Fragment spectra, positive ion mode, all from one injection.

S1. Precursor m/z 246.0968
228.1219:105 218.1386:25 200.1278:200 183.1123:22 182.1172:49 168.0654:170[C8H10NO3+ (loss of C2H6O3)] 145.0733:26 144.0654:25 139.0583:36 138.0549:999[C7H8NO2+ (loss of C3H8O4)] 131.0577:20 126.0549:193[C6H8NO2+ (loss of C4H8O4)] 98.0600:47[C5H8NO+ (loss of C5H8O5)] 96.0443:92[C5H6NO+ (loss of C5H10O5)] 87.0315:20 86.0964:63[C5H12N+ (loss of C5H4O6)] 84.0808:38 84.0444:51[C4H6NO+ (loss of C6H10O5)] 72.0810:55[C4H10N+ (loss of C6H6O6)]
What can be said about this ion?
The ion is C10H16NO6+. RT 23 s.

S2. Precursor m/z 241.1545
241.1547:999[C12H21N2O3+ (precursor)] 223.1078:6 196.0966:23[C10H14NO3+ (loss of C2H7N)] 195.1492:12[C11H19N2O+ (loss of CH2O2)] 156.0855:8 155.1174:29[C8H15N2O+ (loss of C4H6O2)] 155.0815:236[C7H11N2O2+ (loss of C5H10O)] 147.0582:12 144.1016:5 139.1228:10[C8H15N2+ (loss of C4H6O3)] 137.0707:7 128.1069:22[C7H14NO+ (loss of C5H7NO2)] 125.0055:33 111.0916:14[C6H11N2+ (loss of C6H10O3)] 109.0760:8 105.0367:6 95.0491:10[C6H7O+ (loss of C6H14N2O2)] 90.0549:25[C3H8NO2+ (loss of C9H13NO)] 87.0441:64[C4H7O2+ (loss of C8H14N2O)] 86.0965:28[C5H12N+ (loss of C7H9NO3)] 85.0649:7 84.0808:51[C5H10N+ (loss of C7H11NO3)] 75.0442:10[C3H7O2+ (loss of C9H14N2O)] 70.0653:9 58.0655:29[C3H8N+ (loss of C9H13NO3)]
What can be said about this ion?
The ion is C12H21N2O3+. RT 23 s.

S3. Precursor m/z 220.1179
220.1179:301[C9H18NO5+ (precursor)] 202.1435:166 202.1073:324[C9H16NO4+ (loss of H2O)] 184.0968:237[C9H14NO3+ (loss of 2 H2O)] 176.1183:143 175.0865:326 174.0951:302 173.1277:387 173.0919:105 158.0602:133 156.1383:415 156.1021:256[C8H14NO2+ (loss of CH2O2 + H2O)] 133.0317:137 132.1019:517[C6H14NO2+ (loss of C3H4O3)] 126.0914:259[C7H12NO+ (loss of C2H6O4)] 125.0056:125 124.0758:187[C7H10NO+ (loss of C2H8O4)] 116.0342:143[C4H6NO3+ (loss of C5H12O2)] 109.0396:110 95.0602:109 95.0492:180[C6H7O+ (loss of C3H11NO4)] 94.0413:108[C6H6O+•] 90.0550:999[C3H8NO2+ (loss of C6H10O3)] 86.0965:568[C5H12N+ (loss of C4H6O5)] 84.0809:447[C5H10N+ (loss of C4H8O5)] 72.0810:131[C4H10N+ (loss of C5H8O5)] 60.0448:586[C2H6NO+ (loss of C7H12O4)] 56.0499:130[C3H6N+ (loss of C6H12O5)]
Identity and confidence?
Ion C9H18NO5+, likely [M+H]+ of C9H17NO5; structure open. RT 28 s.
Structure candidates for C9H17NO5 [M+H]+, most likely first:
  pantothenic acid, CC(C)(CO)C(O)C(=O)NCCC(=O)O (0.48)
  2-[(2,4-dihydroxy-3,3-dimethylbutanoyl)amino]propanoic acid, CC(NC(=O)C(O)C(C)(C)CO)C(=O)O (0.09)
  none of these (0.43)

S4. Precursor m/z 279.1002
279.1004:102[C10H19N2O5S+ (precursor)] 262.0741:68[C10H16NO5S+ (loss of NH3)] 261.1523:95 260.1490:314 251.0798:44 243.1417:79 242.1385:305 233.0695:88 232.1543:88 216.0689:92[C9H14NO3S+ (loss of CH5NO2)] 215.1473:95 214.1437:368 196.1331:45 168.0654:90[C8H10NO3+ (loss of C2H9NO2S)] 150.0583:999[C5H12NO2S+ (loss of C5H7NO3)] 145.0734:119 136.0756:408[C8H10NO+ (loss of C2H9NO4S)] 133.0317:735[C5H9O2S+ (loss of C5H10N2O3)] 130.0498:172[C5H8NO3+ (loss of C5H11NO2S)] 116.0705:426[C5H10NO2+ (loss of C5H9NO3S)] 104.0528:786[C4H10NS+ (loss of C6H9NO5)] 102.0549:76[C4H8NO2+ (loss of C6H11NO3S)] 88.0393:49[C3H6NO2+ (loss of C7H13NO3S)] 86.0965:109[C5H12N+ (loss of C5H7NO5S)] 84.0445:446[C4H6NO+ (loss of C6H13NO4S)] 70.0654:74[C4H8N+] 61.0110:61[C2H5S+] 56.0499:215[C3H6N+]
Identity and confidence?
The ion is C10H19N2O5S+. Class: Carboxylic acids and derivatives. RT 30 s.

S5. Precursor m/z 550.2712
347.1926:75[C14H27N4O6+] 329.1816:125 313.1381:58 312.1540:38 271.1284:37 243.1338:58[C11H19N2O4+] 228.1343:735[C10H18N3O3+] 204.0867:238[C8H14NO5+] 200.1393:959[C9H18N3O2+] 186.0760:72[C8H12NO4+] 183.1128:194[C9H15N2O2+] 168.0656:75[C8H10NO3+] 166.0859:40 155.1178:144[C8H15N2O+] 144.0657:37 141.1022:48[C7H13N2O+] 138.0914:65[C8H12NO+] 138.0550:160[C7H8NO2+] 126.0549:999[C6H8NO2+] 120.0805:36 120.0655:56[C4H10NO3+] 102.0549:33 88.0393:47[C3H6NO2+] 87.0553:38 86.0965:437[C5H12N+] 85.0284:38 84.0445:375[C4H6NO+] 74.0601:36
Best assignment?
Ion C22H40N5O11+, likely [M+H]+ of C22H39N5O11; structure open. RT 32 s.
Structure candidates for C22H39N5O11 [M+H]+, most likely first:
  CC(=O)NC1C(OC(C)C(NC(=O)C(CC(C)C)NC(=O)C(N)CC(N)=O)C(=O)O)OC(CO)C(O)C1O (in silico) (0.07)
  CC(=O)NC1C(NC(=O)CC(N)C(=O)NC(CC(C)C)C(=O)NC(C(=O)O)C(C)O)OC(CO)C(O)C1O (in silico) (0.07)
  CCC(C)C(NC(=O)C(N)CC(N)=O)C(=O)NC(C(=O)O)C(C)OC1OC(CO)C(O)C(O)C1NC(C)=O (in silico) (0.03)
  none of these (0.83)

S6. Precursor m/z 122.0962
122.0964:614[C8H12N+ (precursor)] 116.0019:29 115.0866:22 111.0203:53 110.0124:44 106.0732:42 106.0281:27 105.0699:999[C8H9+ (loss of NH3)] 103.0542:32 102.0150:23 100.0242:39 97.9912:33 97.0228:45 95.0495:48 94.0651:47[C6H8N+ (loss of C2H4)] 94.0413:134 89.0710:24 88.0230:112 88.0175:24 86.0965:34 81.0335:30 79.0544:28 79.0180:250 72.0447:29 70.0654:64[C4H8N+ (loss of C4H4)] 70.0128:41 56.9652:259 55.0547:39
Identity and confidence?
The ion is C8H12N+. Class: Benzene and substituted derivatives. RT 39 s.

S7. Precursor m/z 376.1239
341.1709:479 316.1026:432[C13H18NO8+ (loss of C2H4O2)] 298.0912:172[C13H16NO7+ (loss of C2H6O3)] 293.1492:343 256.0817:293[C11H14NO6+ (loss of C4H8O4)] 238.0710:443[C11H12NO5+ (loss of C4H10O5)] 216.1233:222[C10H18NO4+ (loss of C5H4O6)] 203.0222:209 201.1234:210 196.0603:999[C9H10NO4+ (loss of C6H12O6)] 187.1437:231 182.0448:514[C8H8NO4+ (loss of C7H14O6)] 179.0340:647[C9H7O4+ (loss of C6H15NO6)] 178.0498:745[C9H8NO3+ (loss of C6H14O7)] 168.0653:172[C8H10NO3+] 151.0390:326[C8H7O3+] 150.0550:616[C8H8NO2+] 138.0549:182[C7H8NO2+] 136.0394:182[C7H6NO2+] 134.0599:254[C8H8NO+] 122.0600:207[C7H8NO+] 116.0705:201[C5H10NO2+] 86.0965:546[C5H12N+] 85.0285:255[C4H5O2+] 84.0445:198[C4H6NO+] 72.0810:315[C4H10N+] 70.0654:312[C4H8N+] 60.0448:197[C2H6NO+]
Best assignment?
The ion is C15H22NO10+. RT 40 s.

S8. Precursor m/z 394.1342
376.1235:297[C15H22NO10+ (loss of H2O)] 358.1133:406[C15H20NO9+ (loss of 2 H2O)] 316.1024:568[C13H18NO8+ (loss of C2H6O3)] 309.1802:119 298.0914:356[C13H16NO7+ (loss of C2H8O4)] 256.0813:282[C11H14NO6+ (loss of C4H10O5)] 238.0709:552 220.0605:164 209.1260:733 196.0603:972[C9H10NO4+ (loss of C6H14O7)] 192.0653:117[C10H10NO3+] 188.0706:115[C11H10NO2+] 182.0447:861[C8H8NO4+] 179.0338:999[C9H7O4+] 178.0498:861[C9H8NO3+] 168.0655:120[C8H10NO3+] 160.0393:156[C9H6NO2+] 152.0705:111[C8H10NO2+] 151.0389:375[C8H7O3+] 150.0549:563[C8H8NO2+] 138.0549:200[C7H8NO2+] 136.0392:269[C7H6NO2+] 134.0600:287[C8H8NO+] 122.0600:160[C7H8NO+] 106.0650:127[C7H8N+] 85.0285:194[C4H5O2+] 84.0444:114[C4H6NO+] 60.0448:155[C2H6NO+]
What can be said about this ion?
The ion is C15H24NO11+. RT 40 s.

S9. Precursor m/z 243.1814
243.1809:101[C11H23N4O2+ (precursor)] 226.1746:57 226.0871:31 225.1713:999[C11H21N4O+ (loss of H2O)] 208.1447:245[C11H18N3O+ (loss of H2O + NH3)] 198.1124:49 183.1490:29 166.1228:247[C10H16NO+ (loss of CH7N3O)] 165.1388:57[C10H17N2+ (loss of CH6N2O2)] 165.1019:32 163.1231:283[C10H15N2+ (loss of CH8N2O2)] 129.1023:44[C6H13N2O+ (loss of C5H10N2O)] 125.0232:35 124.0757:47[C7H10NO+ (loss of C4H13N3O)] 123.0917:145[C7H11N2+ (loss of C4H12N2O2)] 122.0680:27 121.0648:566[C8H9O+ (loss of C3H14N4O)] 114.1026:47[C5H12N3+ (loss of C6H11NO2)] 113.0597:33 112.0758:31 95.0493:34 94.0414:40 86.0965:123[C5H12N+ (loss of C6H11N3O2)] 85.0285:32 84.0809:74[C5H10N+ (loss of C6H13N3O2)] 72.0811:54[C4H10N+ (loss of C7H13N3O2)] 70.0655:95[C4H8N+ (loss of C7H15N3O2)] 56.9653:30
Best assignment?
Formula C11H22N4O2 ([M+H]+), rings plus double bonds: 3. No structure assigned. RT 49 s.

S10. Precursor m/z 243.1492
243.1504:138[C15H19N2O+ (precursor)] 239.0249:29 225.1716:250 208.1452:56 198.1124:33 187.1441:28 169.0859:20 166.1228:62[C10H16NO+ (loss of C5H3N)] 163.1231:70[C10H15N2+ (loss of C5H4O)] 161.0649:36 156.1383:25 129.1023:44[C6H13N2O+ (loss of C9H6)] 129.0202:21 125.0235:24 123.0917:256[C7H11N2+ (loss of C8H8O)] 122.0681:40 121.0649:999[C8H9O+ (loss of C7H10N2)] 112.0757:35 95.0492:30 94.0414:40 93.0699:44[C7H9+ (loss of C8H10N2O)] 86.0965:110[C5H12N+ (loss of C10H7NO)] 85.0286:41 84.0809:57[C5H10N+ (loss of C10H9NO)] 72.0811:41[C4H10N+ (loss of C11H9NO)] 70.0655:98[C4H8N+ (loss of C11H11NO)] 56.9653:25
Which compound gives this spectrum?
The ion is C15H19N2O+. RT 57 s.

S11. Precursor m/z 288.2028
288.2029:999[C12H26N5O3+ (precursor)] 279.0648:90 271.1775:173[C12H23N4O3+ (loss of NH3)] 261.0544:278 201.0070:105 175.1190:560[C6H15N4O2+ (loss of C6H11NO)] 171.1128:97[C8H15N2O2+ (loss of C4H11N3O)] 160.0757:108 158.0925:94[C6H12N3O2+ (loss of C6H14N2O)] 144.0656:177[C6H10NO3+ (loss of C6H16N4)] 143.1266:115 143.1179:174[C7H15N2O+ (loss of C5H11N3O2)] 142.1228:849[C8H16NO+ (loss of C4H10N4O2)] 130.0864:141[C6H12NO2+ (loss of C6H14N4O)] 130.0652:180[C9H8N+ (loss of C3H18N4O3)] 125.0234:167[C6H5O3+ (loss of C6H21N5)] 116.0708:115[C5H10NO2+ (loss of C7H16N4O)] 115.0867:99[C5H11N2O+ (loss of C7H15N3O2)] 112.0870:92[C5H10N3+ (loss of C7H16N2O3)] 112.0757:122[C6H10NO+ (loss of C6H16N4O2)] 100.0757:124[C5H10NO+ (loss of C7H16N4O2)] 98.0601:245[C5H8NO+ (loss of C7H18N4O2)] 86.0965:293[C5H12N+] 84.0809:113[C5H10N+] 72.0811:308[C4H10N+] 70.0655:726[C4H8N+] 60.0561:175 56.9653:97
What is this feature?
Tentative composition C12H26N5O3+. RT 63 s.

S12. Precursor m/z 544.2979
346.1615:173[C14H24N3O7+ (loss of C10H18N2O2)] 315.1449:30 300.1906:47[C14H26N3O4+] 246.1162:42 245.1132:999[C10H17N2O5+] 229.1550:28 201.1226:28 201.0070:22 199.1441:187[C10H19N2O2+] 199.1079:61[C9H15N2O3+] 195.1493:59[C11H19N2O+] 188.0709:59[C11H10NO2+] 181.0971:32 176.0490:25 171.1494:200[C9H19N2O+] 171.1127:63[C8H15N2O2+] 153.1020:30 148.0605:39 138.0918:55[C8H12NO+] 137.0834:44 125.0052:26 116.0704:29 110.0965:30 86.0965:35 84.0446:27 74.0603:27 72.0811:202[C4H10N+] 70.0655:587[C4H8N+]
Best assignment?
Ion C24H42N5O9+, likely [M+H]+ of C24H41N5O9; structure open. Class: Polypeptides. RT 63 s.
Structure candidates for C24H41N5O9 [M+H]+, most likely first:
  CC(C)C(N)C(=O)NC(C(=O)NC(C(=O)N1CCCC1C(=O)NC(CCC(=O)O)C(=O)O)C(C)O)C(C)C (in silico) (0.16)
  none of these (0.84)

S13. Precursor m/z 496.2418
496.2422:34[C22H34N5O8+ (precursor)] 381.1775:239[C17H25N4O6+ (loss of C5H9NO2)] 353.1830:83 342.1665:68[C15H24N3O6+ (loss of C7H10N2O2)] 284.1236:32 252.1342:169[C12H18N3O3+] 227.1030:219[C10H15N2O4+] 224.1403:24 199.1078:95[C9H15N2O3+] 195.1130:43[C10H15N2O2+] 188.0709:32 155.0816:767[C7H11N2O2+] 151.1227:27 138.0915:119[C8H12NO+] 138.0551:26 137.0837:26 136.0756:27 127.0866:999[C6H11N2O+] 126.0550:37 125.0056:56 124.0757:35 116.0707:62[C5H10NO2+] 110.0965:64[C7H12N+] 95.0492:28 86.0966:38 84.0809:29 72.0811:26 70.0655:840[C4H8N+]
Annotation?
Ion C22H34N5O8+, likely [M+H]+ of C22H33N5O8; structure open. Class: Polypeptides. RT 64 s.
Structure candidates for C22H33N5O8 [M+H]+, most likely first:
  NCC(=O)N1CCCC1C(=O)N1CCCC1C(=O)NC(CCC(=O)O)C(=O)N1CCCC1C(=O)O (in silico) (0.20)
  none of these (0.80)

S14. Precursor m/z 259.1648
259.1656:174[C12H23N2O4+ (precursor)] 248.9403:77 230.9300:33 213.1594:46[C11H21N2O2+ (loss of CH2O2)] 204.9335:32 197.1283:31 195.1491:43[C11H19N2O+ (loss of CH2O2 + H2O)] 185.0295:33 184.0718:89 183.1129:72[C9H15N2O2+ (loss of C3H8O2)] 182.1289:49 175.1190:39 168.1256:30 132.1020:110[C6H14NO2+ (loss of C6H9NO2)] 129.1022:41[C6H13N2O+ (loss of C6H10O3)] 125.0060:31 101.0791:32 100.0757:999[C5H10NO+ (loss of C7H13NO3)] 95.0493:71[C6H7O+ (loss of C6H16N2O3)] 94.0414:46 86.0966:236[C5H12N+ (loss of C7H11NO4)] 84.9599:39 84.0809:129[C5H10N+ (loss of C7H13NO4)] 84.0446:50[C4H6NO+ (loss of C8H17NO3)] 82.0653:51[C5H8N+ (loss of C7H15NO4)] 72.0811:129[C4H10N+ (loss of C8H13NO4)] 70.0655:133[C4H8N+ (loss of C8H15NO4)] 56.9653:52
What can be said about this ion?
Ion C12H23N2O4+, likely [M+H]+ of C12H22N2O4; structure open. Class: Carboxylic acids and derivatives. RT 72 s.

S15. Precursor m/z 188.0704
188.0708:296[C11H10NO2+ (precursor)] 170.1174:38 170.0603:132[C11H8NO+ (loss of H2O)] 165.0071:45 147.0635:50 146.0806:47 146.0602:999[C9H8NO+ (loss of C2H2O)] 145.1336:83 144.0809:199[C10H10N+ (loss of CO2)] 142.1593:57 142.1228:203 142.0652:39 128.1071:164 127.0755:146 118.0652:238[C8H8N+ (loss of C3H2O2)] 116.0707:111 102.0550:51 100.0758:56 98.0601:100 94.0414:47 86.0966:140 84.9598:55 84.0809:41 84.0445:37 72.0811:120 70.0655:138 56.9653:69 56.0500:36
Identity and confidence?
The ion is C11H10NO2+. RT 78 s.

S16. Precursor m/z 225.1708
208.1450:583[C11H18N3O+ (loss of NH3)] 180.0655:202 179.1178:113[C10H15N2O+ (loss of CH6N2)] 166.1228:999[C10H16NO+ (loss of CH5N3)] 166.0862:105 165.1387:194[C10H17N2+ (loss of CH4N2O)] 163.1232:825[C10H15N2+ (loss of CH6N2O)] 162.1129:135 144.1020:134 139.1231:688[C8H15N2+ (loss of C3H6N2O)] 125.0058:111 124.0758:299[C7H10NO+ (loss of C4H11N3)] 114.1027:729[C5H12N3+ (loss of C6H9NO)] 107.0857:165[C8H11+ (loss of C3H10N4O)] 105.0006:136 97.0761:213[C5H9N2+ (loss of C6H12N2O)] 94.0414:190[C6H6O+•] 89.0420:109 87.0442:170 86.9901:163 86.0965:238[C5H12N+ (loss of C6H9N3O)] 85.0285:614 84.0810:163[C5H10N+ (loss of C6H11N3O)] 72.0811:209[C4H10N+ (loss of C7H11N3O)] 70.0655:163[C4H8N+ (loss of C7H13N3O)] 60.0812:152[C3H10N+ (loss of C8H11N3O)] 58.9955:135 56.9653:184
Identity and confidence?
Ion C11H21N4O+, likely [M+H]+ of C11H20N4O; structure open. RT 84 s.

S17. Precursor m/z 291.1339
291.1340:999[C15H19N2O4+ (precursor)] 274.1267:53 273.1234:550[C15H17N2O3+ (loss of H2O)] 264.0754:87 246.0744:73 245.1282:351[C14H17N2O2+ (loss of CH2O2)] 227.1177:121[C14H15N2O+ (loss of CH2O2 + H2O)] 205.0967:79[C11H13N2O2+ (loss of C4H6O2)] 188.0707:209[C11H10NO2+ (loss of C4H9NO2)] 161.0648:101 158.0601:131[C10H8NO+ (loss of C5H11NO3)] 146.0813:59[C6H12NO3+ (loss of C9H7NO)] 138.0549:54[C7H8NO2+ (loss of C8H11NO2)] 130.0652:568[C9H8N+ (loss of C6H11NO4)] 125.0057:133 116.0708:57[C5H10NO2+ (loss of C10H9NO2)] 111.0553:53[C5H7N2O+ (loss of C10H12O3)] 95.0490:75[C6H7O+ (loss of C9H12N2O3)] 94.0413:81[C6H6O+•] 86.0965:246[C5H12N+] 86.0601:55[C4H8NO+] 84.0812:69[C5H10N+] 84.0445:63[C4H6NO+] 74.0603:55[C3H8NO+] 72.0811:148[C4H10N+] 70.0655:233[C4H8N+] 60.0449:101[C2H6NO+] 56.9653:65
Annotation?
Ion C15H19N2O4+, likely [M+H]+ of C15H18N2O4; structure open. RT 84 s.

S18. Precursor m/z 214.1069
214.1079:284[C10H16NO4+ (precursor)] 207.0542:238 189.0435:330 178.0862:199[C10H12NO2+ (loss of 2 H2O)] 170.0811:198[C8H12NO3+ (loss of C2H4O)] 170.0635:326 168.1019:565[C9H14NO2+ (loss of CH2O2)] 168.0807:262 152.1071:299[C9H14NO+ (loss of CH2O3)] 150.0916:212[C9H12NO+ (loss of CH2O2 + H2O)] 127.0389:213[C6H7O3+ (loss of C4H9NO)] 125.0056:656 113.0359:203 110.0601:225[C6H8NO+ (loss of C4H8O3)] 109.0285:134[C6H5O2+ (loss of C4H11NO2)] 100.0757:133[C5H10NO+ (loss of C5H6O3)] 98.0601:167[C5H8NO+ (loss of C5H8O3)] 95.0492:999[C6H7O+ (loss of C4H9NO3)] 94.0414:493[C6H6O+•] 88.0758:313[C4H10NO+ (loss of C6H6O3)] 86.0965:393[C5H12N+ (loss of C5H4O4)] 84.9598:163 84.0809:319[C5H10N+ (loss of C5H6O4)] 83.0493:260[C5H7O+ (loss of C5H9NO3)] 72.0811:261[C4H10N+ (loss of C6H6O4)] 70.0655:554[C4H8N+ (loss of C6H8O4)] 69.0702:164[C5H9+ (loss of C5H7NO4)] 56.9653:341
What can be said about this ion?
The ion is C10H16NO4+. RT 99 s.
Structure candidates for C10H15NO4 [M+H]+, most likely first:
  kainic acid, C=C(C)C1CNC(C(=O)O)C1CC(=O)O (0.10)
  none of these (0.90)

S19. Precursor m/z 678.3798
678.3770:21[C32H52N7O9+ (precursor)] 365.2182:136 337.2231:92 315.1737:63 314.1703:999[C14H24N3O5+] 296.1593:20 294.1806:58[C15H24N3O3+] 266.1850:28 266.1497:207[C13H20N3O3+] 217.1185:476[C9H17N2O4+] 197.1281:27 195.1127:103[C10H15N2O2+] 169.1336:66[C9H17N2O+] 169.0972:331[C8H13N2O2+] 167.1176:39 141.1022:250[C7H13N2O+] 138.0550:40 126.0549:106[C6H8NO2+] 98.0600:56[C5H8NO+] 72.0810:68[C4H10N+] 70.0654:530[C4H8N+]
Identity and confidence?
Ion C32H52N7O9+, likely [M+H]+ of C32H51N7O9; structure open. Class: Polypeptides. RT 133 s.
Structure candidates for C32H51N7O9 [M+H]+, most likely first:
  CC(N)C(=O)N1CCCC1C(=O)N1CCCC1C(=O)NC(C(=O)N1CCCC1C(=O)N1CCCC1C(=O)NC(C(=O)O)C(C)O)C(C)C (in silico) (0.17)
  none of these (0.83)

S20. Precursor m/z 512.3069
512.3123:34[C24H42N5O7+ (precursor)] 316.1867:89[C14H26N3O5+ (loss of C10H16N2O2)] 296.1963:259[C15H26N3O3+] 257.0587:29 218.1217:32 217.1185:724[C9H17N2O4+] 199.1076:25 198.1317:49 197.1284:999[C10H17N2O2+] 170.1370:36 169.1336:789[C9H17N2O+] 138.0912:43[C8H12NO+] 138.0550:59[C7H8NO2+] 137.0836:56 131.0451:24 127.0388:37 127.0212:26 126.0548:35 125.0057:31 116.0707:23 110.0965:25 86.0965:27 85.0285:97[C4H5O2+] 84.0810:32 75.0442:29 72.0811:72[C4H10N+] 70.0654:885[C4H8N+] 69.0338:31
Annotation?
Ion C24H42N5O7+, likely [M+H]+ of C24H41N5O7; structure open. Class: Polypeptides. RT 135 s.

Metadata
Sample origin: Homo sapiens
Mass spectrometer: Q Exactive
Study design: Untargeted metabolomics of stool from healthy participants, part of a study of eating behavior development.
This injection: material: stool; method: C18 RP-UHPLC, Q Exactive, positive mode; clinical group: healthy; extract: ethanol-water (9:1)
Project: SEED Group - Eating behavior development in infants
